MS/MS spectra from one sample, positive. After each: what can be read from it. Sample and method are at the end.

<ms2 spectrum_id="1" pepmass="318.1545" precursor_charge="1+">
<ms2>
<peak moz="81.034" intensity="62" ann="C5H5O+"/>
<peak moz="85.029" intensity="1000" ann="C4H5O2+"/>
<peak moz="86.097" intensity="265"/>
<peak moz="91.040" intensity="52" ann="C3H7O3+"/>
<peak moz="97.029" intensity="253" ann="C5H5O2+"/>
<peak moz="99.044" intensity="64" ann="C5H7O2+"/>
<peak moz="109.029" intensity="80" ann="C6H5O2+"/>
<peak moz="121.065" intensity="850" ann="C8H9O+ loss of C6H15NO6"/>
<peak moz="127.039" intensity="289" ann="C6H7O3+ loss of C8H17NO4"/>
<peak moz="132.102" intensity="36"/>
<peak moz="138.056" intensity="53"/>
<peak moz="139.855" intensity="29"/>
<peak moz="143.002" intensity="45"/>
<peak moz="145.049" intensity="402" ann="C6H9O4+ loss of C8H15NO3"/>
<peak moz="156.066" intensity="45" ann="C7H10NO3+ loss of C7H14O4"/>
<peak moz="156.102" intensity="134" ann="C8H14NO2+ loss of C6H10O5"/>
<peak moz="159.078" intensity="105"/>
<peak moz="175.076" intensity="40" ann="C11H11O2+ loss of C3H13NO5"/>
<peak moz="180.086" intensity="120" ann="C6H14NO5+ loss of C8H10O2"/>
<peak moz="183.081" intensity="34"/>
<peak moz="187.075" intensity="254" ann="C12H11O2+ loss of C2H13NO5"/>
<peak moz="189.124" intensity="42"/>
<peak moz="205.086" intensity="91" ann="C12H13O3+ loss of C2H11NO4"/>
<peak moz="229.086" intensity="37"/>
<peak moz="247.097" intensity="86" ann="C14H15O4+ loss of H9NO3"/>
</ms2>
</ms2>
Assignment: Ion formula C14H24NO7+; adduct and structure open. Class: Organooxygen compounds. Elutes at 104 s.

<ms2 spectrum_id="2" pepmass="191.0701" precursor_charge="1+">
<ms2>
<peak moz="77.039" intensity="26" ann="C6H5+ loss of C5H6O3"/>
<peak moz="79.055" intensity="33" ann="C6H7+ loss of C5H4O3"/>
<peak moz="91.055" intensity="47" ann="C7H7+ loss of C4H4O3"/>
<peak moz="95.049" intensity="39" ann="C6H7O+ loss of C5H4O2"/>
<peak moz="103.054" intensity="57" ann="C8H7+ loss of C3H4O3"/>
<peak moz="119.086" intensity="72" ann="C9H11+ loss of C2O3"/>
<peak moz="131.049" intensity="223" ann="C9H7O+ loss of C2H4O2"/>
<peak moz="132.057" intensity="31"/>
<peak moz="135.080" intensity="26" ann="C9H11O+ loss of C2O2"/>
<peak moz="149.060" intensity="25" ann="C9H9O2+ loss of C2H2O"/>
<peak moz="159.044" intensity="1000" ann="C10H7O2+ loss of CH4O"/>
<peak moz="163.021" intensity="50"/>
<peak moz="191.070" intensity="668" ann="C11H11O3+ (precursor)"/>
</ms2>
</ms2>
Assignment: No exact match. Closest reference: Sinapyl alcohol, COc1cc(C=CCO)cc(OC)c1O ([M+H-H2O]+ 193.0859), shifted by -2.0157 (-H2). That gives C11H11O3+. Treat the relationship as a lead only. Elutes at 116 s.

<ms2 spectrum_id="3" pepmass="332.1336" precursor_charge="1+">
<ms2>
<peak moz="81.034" intensity="39"/>
<peak moz="81.071" intensity="21"/>
<peak moz="85.029" intensity="1000" ann="C4H5O2+"/>
<peak moz="86.097" intensity="93"/>
<peak moz="91.040" intensity="56" ann="C3H7O3+"/>
<peak moz="97.029" intensity="276" ann="C5H5O2+"/>
<peak moz="99.045" intensity="80" ann="C5H7O2+"/>
<peak moz="107.049" intensity="406" ann="C7H7O+"/>
<peak moz="109.029" intensity="118" ann="C6H5O2+"/>
<peak moz="127.039" intensity="350" ann="C6H7O3+"/>
<peak moz="145.049" intensity="355" ann="C6H9O4+ loss of C8H13NO4"/>
<peak moz="148.977" intensity="25"/>
<peak moz="152.071" intensity="45" ann="C8H10NO2+ loss of C6H12O6"/>
<peak moz="153.054" intensity="144" ann="C8H9O3+ loss of C6H13NO5"/>
<peak moz="170.081" intensity="50" ann="C8H12NO3+ loss of C6H10O5"/>
<peak moz="173.059" intensity="104" ann="C11H9O2+ loss of C3H13NO6"/>
<peak moz="180.086" intensity="119" ann="C6H14NO5+ loss of C8H8O3"/>
<peak moz="219.064" intensity="100" ann="C12H11O4+ loss of C2H11NO4"/>
<peak moz="309.900" intensity="26"/>
<peak moz="309.931" intensity="20"/>
<peak moz="332.134" intensity="25" ann="C14H22NO8+ (precursor)"/>
</ms2>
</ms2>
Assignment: Ion formula C14H22NO8+; adduct and structure open. Class: Organooxygen compounds. Elutes at 120 s.

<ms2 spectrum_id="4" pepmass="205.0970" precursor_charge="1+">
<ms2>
<peak moz="105.935" intensity="25"/>
<peak moz="118.065" intensity="166" ann="C8H8N+ loss of C3H5NO2"/>
<peak moz="128.951" intensity="68"/>
<peak moz="132.081" intensity="48" ann="C9H10N+ loss of C2H3NO2"/>
<peak moz="135.945" intensity="33"/>
<peak moz="144.081" intensity="156" ann="C10H10N+ loss of CH3NO2"/>
<peak moz="146.060" intensity="1000" ann="C9H8NO+ loss of C2H5NO"/>
<peak moz="159.091" intensity="70" ann="C10H11N2+ loss of CH2O2"/>
<peak moz="163.940" intensity="117"/>
<peak moz="170.060" intensity="48" ann="C11H8NO+ loss of H2O + NH3"/>
<peak moz="188.070" intensity="916" ann="C11H10NO2+ loss of NH3"/>
</ms2>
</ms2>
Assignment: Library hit: Tryptophan; C11H12N2O2; [M+H]+; O=C(O)C(N)Cc1c[nH]c2ccccc12. Could also be O=C(O)CNCc1c[nH]c2ccccc12. Class: Organoheterocyclic compounds / Indoles and derivatives. Elutes at 123 s.

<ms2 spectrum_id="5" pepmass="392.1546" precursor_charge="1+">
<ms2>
<peak moz="85.029" intensity="313" ann="C4H5O2+"/>
<peak moz="97.029" intensity="101" ann="C5H5O2+"/>
<peak moz="107.050" intensity="51" ann="C7H7O+"/>
<peak moz="109.029" intensity="29" ann="C6H5O2+"/>
<peak moz="125.060" intensity="41" ann="C7H9O2+"/>
<peak moz="127.039" intensity="80" ann="C6H7O3+"/>
<peak moz="135.044" intensity="104" ann="C8H7O2+"/>
<peak moz="145.049" intensity="86" ann="C6H9O4+"/>
<peak moz="149.023" intensity="26"/>
<peak moz="149.060" intensity="353" ann="C9H9O2+"/>
<peak moz="153.054" intensity="242" ann="C8H9O3+"/>
<peak moz="167.070" intensity="1000" ann="C9H11O3+"/>
<peak moz="180.086" intensity="20"/>
<peak moz="195.065" intensity="459" ann="C10H11O4+ loss of C6H15NO6"/>
<peak moz="213.075" intensity="83" ann="C10H13O5+ loss of C6H13NO5"/>
</ms2>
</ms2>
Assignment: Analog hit: a known compound | COc1c(CCC(=O)O)cccc1OC1OC(CO)C(O)C(O)C1O | [M+NH4]+ | delta +15.9949 | +O. Ion C16H26NO10+, neutral C16H22O10. Treat the relationship as a lead only. Elutes at 134 s.

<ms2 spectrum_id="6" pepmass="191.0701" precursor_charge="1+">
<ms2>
<peak moz="77.039" intensity="23" ann="C6H5+ loss of C5H6O3"/>
<peak moz="79.055" intensity="28" ann="C6H7+ loss of C5H4O3"/>
<peak moz="91.055" intensity="27" ann="C7H7+ loss of C4H4O3"/>
<peak moz="95.049" intensity="41" ann="C6H7O+ loss of C5H4O2"/>
<peak moz="103.054" intensity="59" ann="C8H7+ loss of C3H4O3"/>
<peak moz="119.086" intensity="69" ann="C9H11+ loss of C2O3"/>
<peak moz="131.049" intensity="231" ann="C9H7O+ loss of C2H4O2"/>
<peak moz="132.057" intensity="33"/>
<peak moz="135.080" intensity="27" ann="C9H11O+ loss of C2O2"/>
<peak moz="149.060" intensity="24" ann="C9H9O2+ loss of C2H2O"/>
<peak moz="159.044" intensity="1000" ann="C10H7O2+ loss of CH4O"/>
<peak moz="191.070" intensity="686" ann="C11H11O3+ (precursor)"/>
</ms2>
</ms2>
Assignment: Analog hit: Sinapyl alcohol | COc1cc(C=CCO)cc(OC)c1O | [M+H-H2O]+ | delta -2.0157 | -H2. Ion formula C11H11O3+. The link is tentative. Elutes at 142 s.

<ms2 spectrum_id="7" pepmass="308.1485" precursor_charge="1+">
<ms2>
<peak moz="80.006" intensity="6"/>
<peak moz="85.065" intensity="74" ann="C5H9O+"/>
<peak moz="87.044" intensity="18" ann="C4H7O2+"/>
<peak moz="91.054" intensity="9"/>
<peak moz="93.070" intensity="17" ann="C7H9+"/>
<peak moz="118.930" intensity="7"/>
<peak moz="130.967" intensity="13"/>
<peak moz="158.060" intensity="12" ann="C10H8NO+ loss of C6H14O4"/>
<peak moz="178.086" intensity="275" ann="C10H12NO2+ loss of C6H10O3"/>
<peak moz="190.086" intensity="17" ann="C11H12NO2+ loss of C5H10O3"/>
<peak moz="202.895" intensity="15"/>
<peak moz="220.907" intensity="10"/>
<peak moz="222.112" intensity="15" ann="C12H16NO3+ loss of C4H6O2"/>
<peak moz="232.902" intensity="8"/>
<peak moz="262.117" intensity="15"/>
<peak moz="262.143" intensity="250" ann="C15H20NO3+ loss of CH2O2"/>
<peak moz="262.171" intensity="14"/>
<peak moz="274.904" intensity="11"/>
<peak moz="308.149" intensity="1000" ann="C16H22NO5+ (precursor)"/>
</ms2>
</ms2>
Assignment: Ion formula probably C16H22NO5+. Elutes at 146 s.

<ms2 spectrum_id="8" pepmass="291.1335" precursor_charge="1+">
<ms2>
<peak moz="199.087" intensity="173" ann="C12H11N2O+ loss of C3H8O3"/>
<peak moz="200.094" intensity="76"/>
<peak moz="211.087" intensity="22"/>
<peak moz="213.102" intensity="77" ann="C13H13N2O+ loss of C2H6O3"/>
<peak moz="222.901" intensity="25"/>
<peak moz="227.118" intensity="47" ann="C14H15N2O+ loss of CH2O2 + H2O"/>
<peak moz="244.120" intensity="280" ann="C14H16N2O2+•"/>
<peak moz="245.128" intensity="160" ann="C14H17N2O2+ loss of CH2O2"/>
<peak moz="255.112" intensity="136"/>
<peak moz="273.123" intensity="1000" ann="C15H17N2O3+ loss of H2O"/>
<peak moz="291.133" intensity="249" ann="C15H19N2O4+ (precursor)"/>
</ms2>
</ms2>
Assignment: Likely formula C15H18N2O4 ([M+H]+, ion C15H19N2O4+). Elutes at 146 s.

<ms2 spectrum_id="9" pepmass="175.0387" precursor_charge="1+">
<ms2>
<peak moz="79.055" intensity="22"/>
<peak moz="91.055" intensity="753" ann="C7H7+ loss of C3O3"/>
<peak moz="113.060" intensity="47"/>
<peak moz="119.049" intensity="430" ann="C8H7O+ loss of C2O2"/>
<peak moz="147.044" intensity="1000" ann="C9H7O2+ loss of CO"/>
<peak moz="175.039" intensity="167" ann="C10H7O3+ (precursor)"/>
</ms2>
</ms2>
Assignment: Ion formula C10H7O3+; adduct and structure open. Elutes at 148 s.

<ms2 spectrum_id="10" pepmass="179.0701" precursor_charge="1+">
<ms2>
<peak moz="79.055" intensity="204" ann="C6H7+ loss of C4H4O3"/>
<peak moz="81.070" intensity="83" ann="C6H9+ loss of C4H2O3"/>
<peak moz="88.969" intensity="35"/>
<peak moz="91.055" intensity="379" ann="C7H7+ loss of C3H4O3"/>
<peak moz="93.070" intensity="71" ann="C7H9+ loss of C3H2O3"/>
<peak moz="95.050" intensity="69" ann="C6H7O+ loss of C4H4O2"/>
<peak moz="95.086" intensity="948" ann="C7H11+ loss of C3O3"/>
<peak moz="103.055" intensity="100" ann="C8H7+ loss of C2H4O3"/>
<peak moz="105.070" intensity="1000" ann="C8H9+ loss of C2H2O3"/>
<peak moz="107.049" intensity="43" ann="C7H7O+ loss of C3H4O2"/>
<peak moz="107.086" intensity="46" ann="C8H11+ loss of C2O3"/>
<peak moz="109.065" intensity="367" ann="C7H9O+ loss of C3H2O2"/>
<peak moz="115.054" intensity="38"/>
<peak moz="117.070" intensity="37"/>
<peak moz="119.049" intensity="574" ann="C8H7O+ loss of C2H4O2"/>
<peak moz="120.053" intensity="30"/>
<peak moz="121.065" intensity="63" ann="C8H9O+ loss of C2H2O2"/>
<peak moz="123.081" intensity="373" ann="C8H11O+ loss of C2O2"/>
<peak moz="128.951" intensity="208"/>
<peak moz="133.065" intensity="859" ann="C9H9O+ loss of CH2O2"/>
<peak moz="135.044" intensity="153" ann="C8H7O2+ loss of C2H4O"/>
<peak moz="135.080" intensity="229" ann="C9H11O+ loss of CO2"/>
<peak moz="137.060" intensity="178" ann="C8H9O2+ loss of C2H2O"/>
<peak moz="147.044" intensity="459" ann="C9H7O2+ loss of CH4O"/>
<peak moz="149.059" intensity="32"/>
<peak moz="151.075" intensity="473" ann="C9H11O2+ loss of CO"/>
<peak moz="161.059" intensity="115" ann="C10H9O2+ loss of H2O"/>
<peak moz="179.070" intensity="616" ann="C10H11O3+ (precursor)"/>
</ms2>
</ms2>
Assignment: Ion formula C10H11O3+; adduct and structure open. Elutes at 151 s.

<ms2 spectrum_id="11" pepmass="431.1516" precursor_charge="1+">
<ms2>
<peak moz="86.097" intensity="37"/>
<peak moz="115.040" intensity="24" ann="C5H7O3+"/>
<peak moz="147.041" intensity="71" ann="C7H8NaO2+"/>
<peak moz="179.070" intensity="21" ann="C10H11O3+"/>
<peak moz="181.078" intensity="19"/>
<peak moz="203.052" intensity="280" ann="C6H12NaO6+"/>
<peak moz="207.064" intensity="28" ann="C9H12NaO4+"/>
<peak moz="233.078" intensity="286" ann="C11H14NaO4+ loss of C6H14O7"/>
<peak moz="251.089" intensity="494" ann="C11H16NaO5+ loss of C6H12O6"/>
<peak moz="357.115" intensity="94" ann="C14H22NaO9+ loss of C3H6O2"/>
<peak moz="431.151" intensity="1000" ann="C17H28NaO11+ (precursor)"/>
</ms2>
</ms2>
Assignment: Likely formula C17H28O11 ([M+Na]+, ion C17H28NaO11+). Class: Prenol lipids. Elutes at 152 s.

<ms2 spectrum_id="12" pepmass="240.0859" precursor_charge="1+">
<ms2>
<peak moz="80.050" intensity="14"/>
<peak moz="87.045" intensity="280" ann="C4H7O2+ loss of C7H7NO3"/>
<peak moz="89.060" intensity="14"/>
<peak moz="98.976" intensity="12"/>
<peak moz="108.044" intensity="40" ann="C6H6NO+ loss of C5H8O4"/>
<peak moz="126.055" intensity="120" ann="C6H8NO2+ loss of C5H6O3"/>
<peak moz="131.899" intensity="9"/>
<peak moz="134.060" intensity="24" ann="C8H8NO+ loss of C3H6O4"/>
<peak moz="138.055" intensity="15"/>
<peak moz="151.075" intensity="23" ann="C9H11O2+ loss of C2H3NO3"/>
<peak moz="152.070" intensity="29" ann="C8H10NO2+ loss of C3H4O3"/>
<peak moz="153.054" intensity="28" ann="C8H9O3+ loss of C3H5NO2"/>
<peak moz="154.050" intensity="386" ann="C7H8NO3+ loss of C4H6O2"/>
<peak moz="155.083" intensity="9"/>
<peak moz="158.996" intensity="23"/>
<peak moz="162.055" intensity="47" ann="C9H8NO2+ loss of C2H6O3"/>
<peak moz="166.086" intensity="40" ann="C9H12NO2+ loss of C2H2O3"/>
<peak moz="178.087" intensity="12"/>
<peak moz="179.070" intensity="24" ann="C10H11O3+ loss of CH3NO2"/>
<peak moz="190.049" intensity="19" ann="C10H8NO3+ loss of CH6O2"/>
<peak moz="194.081" intensity="174" ann="C10H12NO3+ loss of CH2O2"/>
<peak moz="212.091" intensity="30" ann="C10H14NO4+ loss of CO"/>
<peak moz="222.076" intensity="325" ann="C11H12NO4+ loss of H2O"/>
<peak moz="235.087" intensity="9"/>
<peak moz="240.086" intensity="1000" ann="C11H14NO5+ (precursor)"/>
</ms2>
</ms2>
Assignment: Likely formula C11H13NO5 ([M+H]+, ion C11H14NO5+). Elutes at 153 s.

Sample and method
Species: Stachytarpheta cayennensis
Acquired on: Q Exactive
Preparation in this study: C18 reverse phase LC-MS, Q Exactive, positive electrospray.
Sample: method: C18 reverse phase, positive mode, Q Exactive; latitude and longitude as deposited: 21.59 N, 157.96 W; material: plant; extract: methanol-water (4:1)
Project: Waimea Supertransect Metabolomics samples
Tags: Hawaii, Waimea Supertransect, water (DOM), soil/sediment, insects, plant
